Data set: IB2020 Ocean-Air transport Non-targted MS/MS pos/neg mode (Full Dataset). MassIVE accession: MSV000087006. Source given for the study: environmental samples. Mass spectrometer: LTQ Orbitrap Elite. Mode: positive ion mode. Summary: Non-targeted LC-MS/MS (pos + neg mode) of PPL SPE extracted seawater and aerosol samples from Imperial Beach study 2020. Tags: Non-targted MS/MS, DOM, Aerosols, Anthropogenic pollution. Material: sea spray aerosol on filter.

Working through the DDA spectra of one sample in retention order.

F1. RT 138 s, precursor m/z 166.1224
strong (>30%): 107.049 [C7H7O+] 135.080 [C9H11O+] 166.122 [C10H16NO+ precursor]
medium (5-30%): 148.112 [C10H14N+]
weak (<5%): 138.091 [C8H12NO+]
Call: Ion formula C10H16NO+; adduct and structure open.

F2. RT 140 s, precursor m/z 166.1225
strong (>30%): 107.049 [C7H7O+] 135.080 [C9H11O+] 166.122 [C10H16NO+ precursor]
Call: Ion formula C10H16NO+; adduct and structure open.

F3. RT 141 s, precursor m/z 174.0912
strong (>30%): 174.091 [C11H12NO+ precursor]
weak (<5%): 146.060 [C9H8NO+] 156.080 [C11H10N+]
Call: Ion C11H12NO+, likely [M+H]+ of C11H11NO; structure open.

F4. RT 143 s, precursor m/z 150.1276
strong (>30%): 91.054 [C7H7+] 119.085 [C9H11+] 150.127 [C10H16N+ precursor]
weak (<5%): 105.070 [C8H9+]
Call: Ion formula C10H16N+; adduct and structure open.

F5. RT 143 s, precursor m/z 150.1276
strong (>30%): 91.054 [C7H7+] 119.085 [C9H11+] 150.127 [C10H16N+ precursor]
Call: Ion formula C10H16N+; adduct and structure open.

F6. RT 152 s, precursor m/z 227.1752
strong (>30%): 100.112 [C6H14N+] 209.165 [C12H21N2O+] 227.175 [C12H23N2O2+ precursor]
Call: Ion formula C12H23N2O2+; adduct and structure open.

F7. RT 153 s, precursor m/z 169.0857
strong (>30%): 127.075 [C7H11O2+] 169.086 [C9H13O3+ precursor]
medium (5-30%): 109.064 123.080 [C8H11O+] 141.091 [C8H13O2+] 151.075 [C9H11O2+]
weak (<5%): 99.044
Call: Level 3: related to the [M+H]+ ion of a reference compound, O=C1CCc2ccc(O)cc2O1, with +H4 (+4.0313 Da). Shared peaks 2, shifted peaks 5. Ion C9H13O3+, neutral C9H12O3. The scaffold is a hypothesis.

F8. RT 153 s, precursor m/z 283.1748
strong (>30%): 89.059 [C4H9O2+ from *CCOCCO] 133.086 [C6H13O3+ from *CCOCCOCCO]
medium (5-30%): 107.070 177.112 [C8H17O4+ from *CCOCCOCCOCCO] 283.174 [C12H27O7+ precursor]
weak (<5%): 239.148 [C10H23O6+] 265.068
Call: Hexaethylene glycol, C12H26O7, [M+H]+, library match (level 2). SMILES OCCOCCOCCOCCOCCOCCO

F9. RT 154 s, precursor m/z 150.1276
strong (>30%): 91.054 [C7H7+] 119.085 [C9H11+] 150.127 [C10H16N+ precursor]
Call: Ion formula C10H16N+; adduct and structure open.

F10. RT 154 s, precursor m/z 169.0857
strong (>30%): 127.075 [C7H11O2+] 169.086 [C9H13O3+ precursor]
medium (5-30%): 109.064 [C7H9O+] 123.080 [C8H11O+] 141.091 [C8H13O2+] 151.075 [C9H11O2+]
weak (<5%): 99.044 [C5H7O2+]
Call: Ion C9H13O3+, likely [M+H]+ of C9H12O3; structure open.
Candidates for C9H12O3 [M+H]+, with the chance of each: 3-methyl-4,7-dioxooct-2-enal, CC(=O)CCC(=O)C(C)=CC=O: 6%; 3-acetyl-4-methylhex-3-ene-2,5-dione, CC(=O)C(C)=C(C(C)=O)C(C)=O: 5%; 4-acetylhept-3-ene-2,6-dione, CC(=O)C=C(CC(C)=O)C(C)=O: 4%; CC(=O)C1=C(C)OC2OCCC12: 4%; other: 81%

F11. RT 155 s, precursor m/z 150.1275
strong (>30%): 91.054 [C7H7+] 119.085 [C9H11+] 150.127 [C10H16N+ precursor]
Call: Ion formula C10H16N+; adduct and structure open. Class: Benzene and substituted derivatives.

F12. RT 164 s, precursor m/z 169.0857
strong (>30%): 127.075 [C7H11O2+] 169.086 [C9H13O3+ precursor]
medium (5-30%): 123.080 [C8H11O+] 141.091 [C8H13O2+] 151.075 [C9H11O2+]
weak (<5%): 99.044 [C5H7O2+] 109.065 [C7H9O+]
Call: Ion formula C9H13O3+; adduct and structure open.

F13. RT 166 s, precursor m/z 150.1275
strong (>30%): 91.054 [C7H7+] 119.085 [C9H11+] 150.128 [C10H16N+ precursor]
Call: Ion formula C10H16N+; adduct and structure open.

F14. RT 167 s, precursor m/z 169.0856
strong (>30%): 127.075 [C7H11O2+] 169.087 [C9H13O3+ precursor]
medium (5-30%): 109.064 [C7H9O+] 123.080 [C8H11O+] 141.054 [C7H9O3+] 141.091 [C8H13O2+] 151.075 [C9H11O2+]
weak (<5%): 81.070 [C6H9+] 95.049 [C6H7O+] 95.085 [C7H11+] 99.044 [C5H7O2+] 109.028 [C6H5O2+] 111.044 [C6H7O2+] 123.044 [C7H7O2+] 127.039 [C6H7O3+] 137.060 [C8H9O2+] 151.039 152.058
Call: Ion formula C9H13O3+; adduct and structure open.

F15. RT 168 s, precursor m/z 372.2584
strong (>30%): 89.059 [C4H9O2+] 133.086 [C6H13O3+] 327.201 [C14H31O8+]
medium (5-30%): 107.070 [C4H11O3+] 177.112 [C8H17O4+] 239.149 [C10H23O6+] 283.175 [C12H27O7+]
weak (<5%): 150.128 [C10H16N+]
Call: Ion C16H38NO8+, likely [M+NH4]+ of C16H34O8; structure open. Class: Organooxygen compounds.
Candidates for C16H34O8 [M+NH4]+, with the chance of each: CCOCCOCCOCCOCCOCCOCCOCCO: 20%; other: 80%

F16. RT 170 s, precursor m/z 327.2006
strong (>30%): 89.059 [C4H9O2+] 133.086 [C6H13O3+]
medium (5-30%): 107.070 [C4H11O3+] 177.112 [C8H17O4+] 327.202 [C14H31O8+ precursor]
weak (<5%): 309.093
Call: Ion formula C14H31O8+; adduct and structure open.

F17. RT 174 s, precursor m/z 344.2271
strong (>30%): 89.059 [C4H9O2+ from *CCOCCO] 133.086 [C6H13O3+ from *CCOCCOCCO]
medium (5-30%): 107.070 [C4H11O3+ from *OCCOCCO] 177.112 [C8H17O4+ from *CCOCCOCCOCCO] 283.174 [C12H27O7+ from *OCCOCCOCCOCCOCCOCCO] 327.201 [C14H31O8+]
weak (<5%): 239.149 [C10H23O6+ from *OCCOCCOCCOCCOCCO] 326.100
Call: [M+NH4]+ of C14H30O8: heptaethylene glycol, OCCOCCOCCOCCOCCOCCOCCO.
Candidates for C14H30O8 [M+NH4]+, with the chance of each: heptaethylene glycol, OCCOCCOCCOCCOCCOCCOCCO: 94%; other: 6%

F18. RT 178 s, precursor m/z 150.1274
strong (>30%): 91.054 [C7H7+] 119.085 [C9H11+] 150.127 [C10H16N+ precursor]
Call: Ion formula C10H16N+; adduct and structure open.

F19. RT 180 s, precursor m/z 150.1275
strong (>30%): 91.054 [C7H7+] 119.085 [C9H11+] 150.127 [C10H16N+ precursor]
Call: Ion formula C10H16N+; adduct and structure open.

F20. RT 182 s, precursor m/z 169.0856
strong (>30%): 123.080 [C8H11O+] 151.075 [C9H11O2+] 169.085 [C9H13O3+ precursor]
medium (5-30%): 95.087 109.064 [C7H9O+] 111.044 [C6H7O2+] 113.107 127.075 [C7H11O2+] 141.054 [C7H9O3+] 141.091 [C8H13O2+]
weak (<5%): 81.071 95.050 99.045 105.071 107.085 [C8H11+] 109.029 123.044 [C7H7O2+] 133.065 [C9H9O+] 137.059 [C8H9O2+] 151.039
Call: Ion C9H13O3+, likely [M+H]+ of C9H12O3; structure open.
Candidates for C9H12O3 [M+H]+, with the chance of each: 3-methyl-2-(3-oxobutyl)-2H-furan-5-one, CC(=O)CCC1OC(=O)C=C1C: 13%; 3,5-dimethyl-5-(2-oxopropyl)furan-2-one, CC(=O)CC1(C)C=C(C)C(=O)O1: 4%; 8-oxaspiro[4.5]decane-7,9-dione, O=C1CC2(CCCC2)CC(=O)O1: 3%; other: 80%
